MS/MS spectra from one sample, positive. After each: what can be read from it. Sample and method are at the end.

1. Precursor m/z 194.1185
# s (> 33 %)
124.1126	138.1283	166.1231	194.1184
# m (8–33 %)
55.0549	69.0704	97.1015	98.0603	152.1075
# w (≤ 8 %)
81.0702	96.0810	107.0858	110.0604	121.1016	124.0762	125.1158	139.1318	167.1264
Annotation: Ion formula C11H16NO2+; adduct and structure open. Confidence 0.92. RT = 2.9 min.
Peak formulas, by exact mass: 194.1184 = C11H16NO2+ (precursor) | 166.1231 = C10H16NO+ (loss of CO) | 152.1075 = C9H14NO+ (loss of C2H2O) | 138.1283 = C9H16N+ (loss of C2O2) | 124.1126 = C8H14N+ (loss of C3H2O2) | 124.0762 = C7H10NO+ (loss of C4H6O) | 121.1016 = C9H13+ (loss of C2H3NO2) | 110.0604 = C6H8NO+ (loss of C5H8O) | 107.0858 = C8H11+ (loss of C3H5NO2) | 98.0603 = C5H8NO+ (loss of C6H8O) | 97.1015 = C7H13+ (loss of C4H3NO2) | 96.0810 = C6H10N+ (loss of C5H6O2) | 81.0702 = C6H9+ | 69.0704 = C5H9+ | 55.0549 = C4H7+

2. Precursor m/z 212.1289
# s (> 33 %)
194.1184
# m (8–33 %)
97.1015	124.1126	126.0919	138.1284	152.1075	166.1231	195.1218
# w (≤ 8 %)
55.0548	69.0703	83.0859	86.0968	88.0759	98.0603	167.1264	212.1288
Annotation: Likely formula C11H17NO3 ([M+H]+, ion C11H18NO3+). Confidence 0.85. RT = 2.9 min.
Peak formulas, by exact mass: 212.1288 = C11H18NO3+ (precursor) | 194.1184 = C11H16NO2+ (loss of H2O) | 166.1231 = C10H16NO+ (loss of CH2O2) | 152.1075 = C9H14NO+ (loss of C2H4O2) | 138.1284 = C9H16N+ (loss of C2H2O3) | 126.0919 = C7H12NO+ (loss of C4H6O2) | 124.1126 = C8H14N+ (loss of C3H4O3) | 98.0603 = C5H8NO+ | 97.1015 = C7H13+ | 83.0859 = C6H11+ | 55.0548 = C4H7+

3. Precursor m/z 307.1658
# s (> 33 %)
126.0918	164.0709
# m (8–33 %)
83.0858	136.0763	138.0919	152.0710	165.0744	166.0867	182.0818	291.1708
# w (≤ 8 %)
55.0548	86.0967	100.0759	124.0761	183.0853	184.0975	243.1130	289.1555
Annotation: Best ion formula, uncertain: C16H23N2O4+. Confidence 0.51. RT = 2.9 min.
Peak formulas, by exact mass: 182.0818 = C9H12NO3+ | 166.0867 = C9H12NO2+ | 164.0709 = C9H10NO2+ | 152.0710 = C8H10NO2+ | 138.0919 = C8H12NO+ | 136.0763 = C8H10NO+ | 126.0918 = C7H12NO+ | 124.0761 = C7H10NO+ | 83.0858 = C6H11+ | 55.0548 = C4H7+

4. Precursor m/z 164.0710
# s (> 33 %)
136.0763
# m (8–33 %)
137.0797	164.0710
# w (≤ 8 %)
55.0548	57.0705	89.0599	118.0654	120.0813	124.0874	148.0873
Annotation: Ion formula C9H10NO2+; adduct and structure open. Confidence 0.95. RT = 2.9 min.
Peak formulas, by exact mass: 164.0710 = C9H10NO2+ (precursor) | 136.0763 = C8H10NO+ (loss of CO) | 120.0813 = C8H10N+ (loss of CO2)

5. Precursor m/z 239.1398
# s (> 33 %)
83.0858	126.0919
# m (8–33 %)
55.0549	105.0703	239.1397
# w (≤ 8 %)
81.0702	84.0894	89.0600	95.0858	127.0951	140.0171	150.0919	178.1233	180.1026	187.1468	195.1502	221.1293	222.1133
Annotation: Ion formula C12H19N2O3+; adduct and structure open. Confidence 0.99. RT = 3.0 min.
Peak formulas, by exact mass: 239.1397 = C12H19N2O3+ (precursor) | 221.1293 = C12H17N2O2+ (loss of H2O) | 195.1502 = C11H19N2O+ (loss of CO2) | 178.1233 = C11H16NO+ (loss of CH3NO2) | 126.0919 = C7H12NO+ | 105.0703 = C8H9+ | 83.0858 = C6H11+ | 55.0549 = C4H7+

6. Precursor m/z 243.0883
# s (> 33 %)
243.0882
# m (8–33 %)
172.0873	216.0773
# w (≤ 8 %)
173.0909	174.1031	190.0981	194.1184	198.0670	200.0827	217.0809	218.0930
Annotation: [M+H]+, C12H10N4O2, Cc1cc2nc3nc(O)nc(O)c3nc2cc1C, lumichrome [level 2] Stereochemistry is not determined. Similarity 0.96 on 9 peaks. RT = 3.0 min.
Peak formulas, by exact mass: 243.0882 = C12H11N4O2+ (precursor) | 216.0773 = C11H10N3O2+ (loss of HCN) | 200.0827 = C11H10N3O+ (loss of HNCO) | 198.0670 = C11H8N3O+ (loss of CH3NO) | 172.0873 = C10H10N3+ (loss of C2HNO2)

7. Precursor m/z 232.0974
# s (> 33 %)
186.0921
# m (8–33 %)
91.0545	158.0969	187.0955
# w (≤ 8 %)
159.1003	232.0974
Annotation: Likely formula C13H13NO3 ([M+H]+, ion C13H14NO3+). Confidence 0.89. RT = 3.0 min.
Peak formulas, by exact mass: 232.0974 = C13H14NO3+ (precursor) | 186.0921 = C12H12NO+ (loss of CH2O2) | 158.0969 = C11H12N+ (loss of C2H2O3) | 91.0545 = C7H7+

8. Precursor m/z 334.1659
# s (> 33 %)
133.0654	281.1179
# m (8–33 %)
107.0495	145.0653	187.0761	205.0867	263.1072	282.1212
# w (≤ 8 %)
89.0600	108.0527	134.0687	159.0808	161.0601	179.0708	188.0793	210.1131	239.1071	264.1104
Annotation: Likely formula C18H20O5 ([M+NH4]+, ion C18H24NO5+). Confidence 0.97. RT = 3.1 min.
Peak formulas, by exact mass: 281.1179 = C18H17O3+ (loss of 2 H2O + NH3) | 263.1072 = C18H15O2+ (loss of H9NO3) | 239.1071 = C16H15O2+ (loss of C2H9NO3) | 205.0867 = C12H13O3+ | 187.0761 = C12H11O2+ | 161.0601 = C10H9O2+ | 145.0653 = C10H9O+ | 133.0654 = C9H9O+ | 107.0495 = C7H7O+

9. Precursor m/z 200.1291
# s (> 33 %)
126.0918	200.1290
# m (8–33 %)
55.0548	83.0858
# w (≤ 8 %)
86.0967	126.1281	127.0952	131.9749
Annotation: Likely formula C10H17NO3 ([M+H]+, ion C10H18NO3+). Confidence 0.96. RT = 3.1 min.
Peak formulas, by exact mass: 200.1290 = C10H18NO3+ (precursor) | 126.0918 = C7H12NO+ (loss of C3H6O2) | 86.0967 = C5H12N+ | 83.0858 = C6H11+ | 55.0548 = C4H7+

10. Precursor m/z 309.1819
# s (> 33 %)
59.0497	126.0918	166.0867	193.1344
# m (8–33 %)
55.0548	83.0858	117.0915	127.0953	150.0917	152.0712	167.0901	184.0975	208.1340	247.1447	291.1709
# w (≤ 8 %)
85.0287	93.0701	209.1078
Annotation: Best ion formula, uncertain: C16H25N2O4+. Confidence 0.59. RT = 3.1 min.
Peak formulas, by exact mass: 291.1709 = C16H23N2O3+ (loss of H2O) | 247.1447 = C14H19N2O2+ (loss of C2H6O2) | 209.1078 = C14H13N2+ | 208.1340 = C12H18NO2+ | 193.1344 = C11H17N2O+ | 184.0975 = C9H14NO3+ | 166.0867 = C9H12NO2+ | 152.0712 = C8H10NO2+ | 150.0917 = C9H12NO+ | 126.0918 = C7H12NO+ | 117.0915 = C6H13O2+ | 93.0701 = C7H9+ | 85.0287 = C4H5O2+ | 83.0858 = C6H11+ | 59.0497 = C3H7O+ | 55.0548 = C4H7+

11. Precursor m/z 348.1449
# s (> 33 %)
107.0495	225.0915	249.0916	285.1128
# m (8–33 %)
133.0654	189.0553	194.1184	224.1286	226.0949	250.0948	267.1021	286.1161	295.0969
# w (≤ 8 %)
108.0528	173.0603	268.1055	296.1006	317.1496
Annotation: Likely formula C18H18O6 ([M+NH4]+, ion C18H22NO6+). Confidence 0.97. RT = 3.1 min.
Peak formulas, by exact mass: 295.0969 = C18H15O4+ (loss of 2 H2O + NH3) | 285.1128 = C17H17O4+ (loss of CH5NO2) | 267.1021 = C17H15O3+ (loss of CH7NO3) | 249.0916 = C17H13O2+ (loss of CH9NO4) | 225.0915 = C15H13O2+ | 224.1286 = C12H18NO3+ | 194.1184 = C11H16NO2+ | 189.0553 = C11H9O3+ | 173.0603 = C11H9O2+ | 133.0654 = C9H9O+ | 107.0495 = C7H7O+

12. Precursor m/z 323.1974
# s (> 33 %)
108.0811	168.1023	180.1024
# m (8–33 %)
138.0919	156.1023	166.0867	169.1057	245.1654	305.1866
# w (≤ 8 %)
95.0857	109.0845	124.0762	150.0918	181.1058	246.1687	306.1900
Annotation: Best ion formula, uncertain: C17H27N2O4+. Confidence 0.64. RT = 3.1 min.
Peak formulas, by exact mass: 305.1866 = C17H25N2O3+ (loss of H2O) | 245.1654 = C15H21N2O+ (loss of C2H6O3) | 180.1024 = C10H14NO2+ | 168.1023 = C9H14NO2+ | 166.0867 = C9H12NO2+ | 156.1023 = C8H14NO2+ | 150.0918 = C9H12NO+ | 138.0919 = C8H12NO+ | 124.0762 = C7H10NO+ | 108.0811 = C7H10N+

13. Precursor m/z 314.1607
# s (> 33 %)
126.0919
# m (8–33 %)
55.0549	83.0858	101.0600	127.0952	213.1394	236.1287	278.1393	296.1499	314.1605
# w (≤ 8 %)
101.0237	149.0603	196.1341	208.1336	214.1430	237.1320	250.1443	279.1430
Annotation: Ion formula C15H24NO6+; adduct and structure open. Class: Carboxylic acids and derivatives. Confidence 0.97. RT = 3.1 min.
Peak formulas, by exact mass: 314.1605 = C15H24NO6+ (precursor) | 296.1499 = C15H22NO5+ (loss of H2O) | 278.1393 = C15H20NO4+ (loss of 2 H2O) | 250.1443 = C14H20NO3+ (loss of CH2O2 + H2O) | 236.1287 = C13H18NO3+ (loss of C2H6O3) | 196.1341 = C11H18NO2+ | 126.0919 = C7H12NO+ | 101.0600 = C5H9O2+ | 83.0858 = C6H11+ | 55.0549 = C4H7+

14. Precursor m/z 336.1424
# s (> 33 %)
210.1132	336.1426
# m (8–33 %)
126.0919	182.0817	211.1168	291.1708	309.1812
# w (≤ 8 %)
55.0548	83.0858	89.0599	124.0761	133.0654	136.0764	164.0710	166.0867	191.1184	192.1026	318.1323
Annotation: Ion formula C15H23NNaO6+; adduct and structure open. Another ion of the same compound would help confirm this. Confidence 0.93. RT = 3.1 min.
Peak formulas, by exact mass: 336.1426 = C15H23NNaO6+ (precursor) | 318.1323 = C15H21NNaO5+ (loss of H2O) | 210.1132 = C11H16NO3+ | 192.1026 = C11H14NO2+ | 182.0817 = C9H12NO3+ | 164.0710 = C9H10NO2+ | 136.0764 = C8H10NO+ | 126.0919 = C7H12NO+ | 89.0599 = C4H9O2+ | 83.0858 = C6H11+ | 55.0548 = C4H7+

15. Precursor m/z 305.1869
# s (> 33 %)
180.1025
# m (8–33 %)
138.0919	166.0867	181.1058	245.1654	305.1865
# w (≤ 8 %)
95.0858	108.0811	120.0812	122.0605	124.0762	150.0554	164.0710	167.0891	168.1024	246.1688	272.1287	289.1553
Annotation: Ion formula C17H25N2O3+; adduct and structure open. Confidence 0.98. RT = 3.2 min.
Peak formulas, by exact mass: 305.1865 = C17H25N2O3+ (precursor) | 289.1553 = C16H21N2O3+ (loss of CH4) | 245.1654 = C15H21N2O+ (loss of C2H4O2) | 180.1025 = C10H14NO2+ | 168.1024 = C9H14NO2+ | 166.0867 = C9H12NO2+ | 150.0554 = C8H8NO2+ | 138.0919 = C8H12NO+ | 124.0762 = C7H10NO+ | 108.0811 = C7H10N+ | 95.0858 = C7H11+

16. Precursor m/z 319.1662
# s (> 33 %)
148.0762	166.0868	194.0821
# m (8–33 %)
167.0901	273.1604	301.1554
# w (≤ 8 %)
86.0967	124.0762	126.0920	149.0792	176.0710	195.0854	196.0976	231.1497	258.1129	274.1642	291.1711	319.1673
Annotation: Ion formula C17H23N2O4+; adduct and structure open. Confidence 0.99. RT = 3.2 min.
Peak formulas, by exact mass: 319.1673 = C17H23N2O4+ (precursor) | 301.1554 = C17H21N2O3+ (loss of H2O) | 273.1604 = C16H21N2O2+ (loss of CH2O2) | 258.1129 = C15H16NO3+ (loss of C2H7NO) | 231.1497 = C14H19N2O+ (loss of C3H4O3) | 196.0976 = C10H14NO3+ | 194.0821 = C10H12NO3+ | 176.0710 = C10H10NO2+ | 166.0868 = C9H12NO2+ | 148.0762 = C9H10NO+ | 124.0762 = C7H10NO+ | 86.0967 = C5H12N+

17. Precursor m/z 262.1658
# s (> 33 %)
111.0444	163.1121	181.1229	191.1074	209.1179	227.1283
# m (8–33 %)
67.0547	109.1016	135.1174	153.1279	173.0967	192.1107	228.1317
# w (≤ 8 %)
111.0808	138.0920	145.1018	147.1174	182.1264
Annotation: Likely formula C12H20O5 ([M+NH4]+, ion C12H24NO5+). Confidence 0.99. RT = 3.2 min.
Possible structures for C12H20O5 [M+NH4]+ (probability): 4-Oxododecanedioic acid, O=C(O)CCCCCCCC(=O)CCC(=O)O 0.30 | 6-Oxododecanedioic acid, O=C(O)CCCCCC(=O)CCCCC(=O)O 0.04 | not listed 0.66
Peak formulas, by exact mass: 227.1283 = C12H19O4+ (loss of H2O + NH3) | 209.1179 = C12H17O3+ (loss of 2 H2O + NH3) | 191.1074 = C12H15O2+ (loss of H9NO3) | 181.1229 = C11H17O2+ (loss of CH7NO3) | 173.0967 = C12H13O+ (loss of H11NO4) | 163.1121 = C11H15O+ (loss of CH9NO4) | 153.1279 = C10H17O+ | 147.1174 = C11H15+ | 145.1018 = C11H13+ | 135.1174 = C10H15+ | 111.0808 = C7H11O+ | 111.0444 = C6H7O2+ | 109.1016 = C8H13+ | 67.0547 = C5H7+

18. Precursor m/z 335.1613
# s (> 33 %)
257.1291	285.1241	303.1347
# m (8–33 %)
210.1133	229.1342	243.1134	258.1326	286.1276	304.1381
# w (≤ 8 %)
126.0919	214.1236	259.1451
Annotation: Likely formula C17H22N2O5 ([M+H]+, ion C17H23N2O5+). Confidence 0.99. RT = 3.2 min.
Peak formulas, by exact mass: 303.1347 = C16H19N2O4+ (loss of CH4O) | 285.1241 = C16H17N2O3+ (loss of CH6O2) | 259.1451 = C15H19N2O2+ (loss of C2H4O3) | 257.1291 = C15H17N2O2+ (loss of C2H6O3) | 243.1134 = C14H15N2O2+ (loss of C3H8O3) | 229.1342 = C14H17N2O+ | 210.1133 = C11H16NO3+

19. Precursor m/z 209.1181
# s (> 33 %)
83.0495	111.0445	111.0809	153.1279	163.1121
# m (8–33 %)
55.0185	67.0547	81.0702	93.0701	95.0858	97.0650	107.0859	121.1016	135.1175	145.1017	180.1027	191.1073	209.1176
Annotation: Formula only (level 4): ion C12H17O3+; adduct uncertain. Possibly an in-source product of scan 17. RT = 3.2 min.
Peak formulas, by exact mass: 209.1176 = C12H17O3+ (precursor) | 191.1073 = C12H15O2+ (loss of H2O) | 163.1121 = C11H15O+ (loss of CH2O2) | 153.1279 = C10H17O+ (loss of C2O2) | 145.1017 = C11H13+ (loss of CH2O2 + H2O) | 135.1175 = C10H15+ (loss of C2H2O3) | 121.1016 = C9H13+ (loss of C3H4O3) | 111.0809 = C7H11O+ (loss of C5H6O2) | 111.0445 = C6H7O2+ (loss of C6H10O) | 107.0859 = C8H11+ | 97.0650 = C6H9O+ | 95.0858 = C7H11+ | 93.0701 = C7H9+ | 83.0495 = C5H7O+ | 81.0702 = C6H9+ | 67.0547 = C5H7+ | 55.0185 = C3H3O+

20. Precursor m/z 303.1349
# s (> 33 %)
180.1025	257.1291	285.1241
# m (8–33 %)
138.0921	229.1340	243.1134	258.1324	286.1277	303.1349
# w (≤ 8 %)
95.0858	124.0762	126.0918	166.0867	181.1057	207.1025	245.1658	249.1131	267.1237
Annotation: Ion formula C16H19N2O4+; adduct and structure open. Confidence 0.99. RT = 3.2 min.
Peak formulas, by exact mass: 303.1349 = C16H19N2O4+ (precursor) | 285.1241 = C16H17N2O3+ (loss of H2O) | 257.1291 = C15H17N2O2+ (loss of CH2O2) | 249.1131 = C14H17O4+ (loss of C2H2N2) | 243.1134 = C14H15N2O2+ (loss of C2H4O2) | 229.1340 = C14H17N2O+ (loss of C2H2O3) | 180.1025 = C10H14NO2+ | 166.0867 = C9H12NO2+ | 138.0921 = C8H12NO+ | 124.0762 = C7H10NO+

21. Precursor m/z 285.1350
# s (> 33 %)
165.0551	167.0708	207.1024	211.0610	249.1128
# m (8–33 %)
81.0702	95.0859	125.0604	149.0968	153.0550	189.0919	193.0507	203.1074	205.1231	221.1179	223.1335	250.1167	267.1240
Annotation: Likely formula C14H20O6 ([M+H]+, ion C14H21O6+). Confidence 0.95. RT = 3.3 min.
Possible structures for C14H20O6 [M+H]+ (probability): Cc1c(CCCC(C)O)oc(CCC(=O)O)c1C(=O)O 0.21 | not listed 0.79
Peak formulas, by exact mass: 267.1240 = C14H19O5+ (loss of H2O) | 249.1128 = C14H17O4+ (loss of 2 H2O) | 223.1335 = C13H19O3+ (loss of CH2O3) | 221.1179 = C13H17O3+ (loss of CH2O2 + H2O) | 211.0610 = C10H11O5+ (loss of C4H10O) | 207.1024 = C12H15O3+ (loss of C2H6O3) | 205.1231 = C13H17O2+ (loss of CH4O4) | 203.1074 = C13H15O2+ (loss of CH6O4) | 189.0919 = C12H13O2+ (loss of C2H8O4) | 167.0708 = C9H11O3+ | 165.0551 = C9H9O3+ | 153.0550 = C8H9O3+ | 149.0968 = C10H13O+ | 125.0604 = C7H9O2+ | 95.0859 = C7H11+ | 81.0702 = C6H9+

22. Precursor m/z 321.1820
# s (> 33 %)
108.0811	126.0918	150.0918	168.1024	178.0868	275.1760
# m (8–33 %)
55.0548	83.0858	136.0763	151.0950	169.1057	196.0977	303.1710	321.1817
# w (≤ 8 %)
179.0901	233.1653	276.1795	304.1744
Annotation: Ion formula C17H25N2O4+; adduct and structure open. Confidence 1.00. RT = 3.3 min.
Peak formulas, by exact mass: 321.1817 = C17H25N2O4+ (precursor) | 303.1710 = C17H23N2O3+ (loss of H2O) | 275.1760 = C16H23N2O2+ (loss of CH2O2) | 233.1653 = C14H21N2O+ (loss of C3H4O3) | 196.0977 = C10H14NO3+ | 178.0868 = C10H12NO2+ | 168.1024 = C9H14NO2+ | 150.0918 = C9H12NO+ | 136.0763 = C8H10NO+ | 126.0918 = C7H12NO+ | 108.0811 = C7H10N+ | 83.0858 = C6H11+ | 55.0548 = C4H7+

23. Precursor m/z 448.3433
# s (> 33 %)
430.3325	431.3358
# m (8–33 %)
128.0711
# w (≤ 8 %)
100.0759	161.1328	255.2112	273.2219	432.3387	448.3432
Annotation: Ion formula C27H46NO4+; adduct and structure open. Confidence 1.00. RT = 3.4 min.
Peak formulas, by exact mass: 448.3432 = C27H46NO4+ (precursor) | 430.3325 = C27H44NO3+ (loss of H2O) | 273.2219 = C19H29O+ | 161.1328 = C12H17+ | 128.0711 = C6H10NO2+ | 100.0759 = C5H10NO+

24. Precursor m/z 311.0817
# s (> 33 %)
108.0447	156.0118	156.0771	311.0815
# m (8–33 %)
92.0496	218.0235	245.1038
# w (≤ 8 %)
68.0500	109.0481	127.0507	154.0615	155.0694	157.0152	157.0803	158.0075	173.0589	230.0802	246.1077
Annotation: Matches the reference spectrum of Sulfadimethoxine. Formula C12H14N4O4S, ion [M+H]+, structure COc1cc(NS(=O)(=O)c2ccc(N)cc2)nc(OC)n1. Alternative with the same formula: Sulfadoxine (COc1ncnc(NS(=O)(=O)c2ccc(N)cc2)c1OC). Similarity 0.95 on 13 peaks. RT = 3.4 min.
Peak formulas, by exact mass: 311.0815 = C12H15N4O4S+ (precursor) | 245.1038 = C12H13N4O2+ (loss of H2O2S) | 218.0235 = C6H8N3O4S+ (loss of C6H7N) | 156.0771 = C6H10N3O2+ | 156.0118 = C6H6NO2S+ | 154.0615 = C6H8N3O2+ | 127.0507 = C5H7N2O2+ | 108.0447 = C6H6NO+ | 92.0496 = C6H6N+

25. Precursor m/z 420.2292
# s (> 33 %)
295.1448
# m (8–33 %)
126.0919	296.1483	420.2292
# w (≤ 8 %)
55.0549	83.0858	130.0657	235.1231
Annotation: Likely formula C25H29N3O3 ([M+H]+, ion C25H30N3O3+). Confidence 0.70. RT = 3.4 min.
Peak formulas, by exact mass: 420.2292 = C25H30N3O3+ (precursor) | 295.1448 = C18H19N2O2+ | 126.0919 = C7H12NO+ | 83.0858 = C6H11+ | 55.0549 = C4H7+

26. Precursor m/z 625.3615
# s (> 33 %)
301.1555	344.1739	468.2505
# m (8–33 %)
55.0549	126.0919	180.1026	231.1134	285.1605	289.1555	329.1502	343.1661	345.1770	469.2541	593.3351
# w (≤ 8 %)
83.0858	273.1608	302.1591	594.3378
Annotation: Likely formula C34H48N4O7 ([M+H]+, ion C34H49N4O7+). Confidence 0.96. RT = 3.4 min.
Peak formulas, by exact mass: 593.3351 = C33H45N4O6+ (loss of CH4O) | 468.2505 = C26H34N3O5+ | 344.1739 = C19H24N2O4+• | 343.1661 = C19H23N2O4+ | 329.1502 = C18H21N2O4+ | 301.1555 = C17H21N2O3+ | 289.1555 = C16H21N2O3+ | 285.1605 = C17H21N2O2+ | 273.1608 = C16H21N2O2+ | 231.1134 = C13H15N2O2+ | 180.1026 = C10H14NO2+ | 126.0919 = C7H12NO+ | 83.0858 = C6H11+ | 55.0549 = C4H7+

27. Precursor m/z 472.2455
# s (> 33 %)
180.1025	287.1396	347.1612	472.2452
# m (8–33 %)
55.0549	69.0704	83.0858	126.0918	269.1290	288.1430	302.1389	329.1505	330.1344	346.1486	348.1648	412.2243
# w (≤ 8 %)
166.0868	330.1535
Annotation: Likely formula C25H33N3O6 ([M+H]+, ion C25H34N3O6+). Class: Tetrapyrroles and derivatives. Confidence 0.92. RT = 3.6 min.
Peak formulas, by exact mass: 472.2452 = C25H34N3O6+ (precursor) | 412.2243 = C23H30N3O4+ (loss of C2H4O2) | 347.1612 = C18H23N2O5+ | 330.1344 = C18H20NO5+ | 329.1505 = C18H21N2O4+ | 302.1389 = C17H20NO4+ | 287.1396 = C16H19N2O3+ | 269.1290 = C16H17N2O2+ | 180.1025 = C10H14NO2+ | 166.0868 = C9H12NO2+ | 126.0918 = C7H12NO+ | 83.0858 = C6H11+ | 69.0704 = C5H9+ | 55.0549 = C4H7+

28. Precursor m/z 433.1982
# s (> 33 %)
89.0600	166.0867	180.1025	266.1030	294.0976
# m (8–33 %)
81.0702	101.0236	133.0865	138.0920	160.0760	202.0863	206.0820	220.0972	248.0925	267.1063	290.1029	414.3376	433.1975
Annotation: Ion formula C22H29N2O7+; adduct and structure open. Confidence 0.98. RT = 3.6 min.
Peak formulas, by exact mass: 433.1975 = C22H29N2O7+ (precursor) | 294.0976 = C14H16NO6+ | 290.1029 = C15H16NO5+ | 266.1030 = C13H16NO5+ | 248.0925 = C13H14NO4+ | 220.0972 = C12H14NO3+ | 206.0820 = C11H12NO3+ | 202.0863 = C12H12NO2+ | 180.1025 = C10H14NO2+ | 166.0867 = C9H12NO2+ | 160.0760 = C10H10NO+ | 138.0920 = C8H12NO+ | 133.0865 = C6H13O3+ | 101.0236 = C4H5O3+ | 89.0600 = C4H9O2+ | 81.0702 = C6H9+

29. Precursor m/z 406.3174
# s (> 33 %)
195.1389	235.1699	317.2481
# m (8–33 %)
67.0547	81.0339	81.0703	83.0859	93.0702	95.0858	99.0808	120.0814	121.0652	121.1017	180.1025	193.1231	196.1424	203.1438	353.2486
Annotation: Ion formula C21H44NO6+; adduct and structure open. Confidence 0.93. RT = 3.6 min.
Peak formulas, by exact mass: 317.2481 = C21H33O2+ (loss of H11NO4) | 203.1438 = C14H19O+ | 195.1389 = C12H19O2+ | 193.1231 = C12H17O2+ | 180.1025 = C10H14NO2+ | 121.1017 = C9H13+ | 121.0652 = C8H9O+ | 99.0808 = C6H11O+ | 95.0858 = C7H11+ | 93.0702 = C7H9+ | 83.0859 = C6H11+ | 81.0703 = C6H9+ | 81.0339 = C5H5O+ | 67.0547 = C5H7+

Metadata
Organism: Homo sapiens
Mass spectrometer: Q Exactive
Extract: methanol-water (1:1)
Material form: aqueous
Method: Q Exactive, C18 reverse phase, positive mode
Treatment: vegan diet
Material: feces
Study: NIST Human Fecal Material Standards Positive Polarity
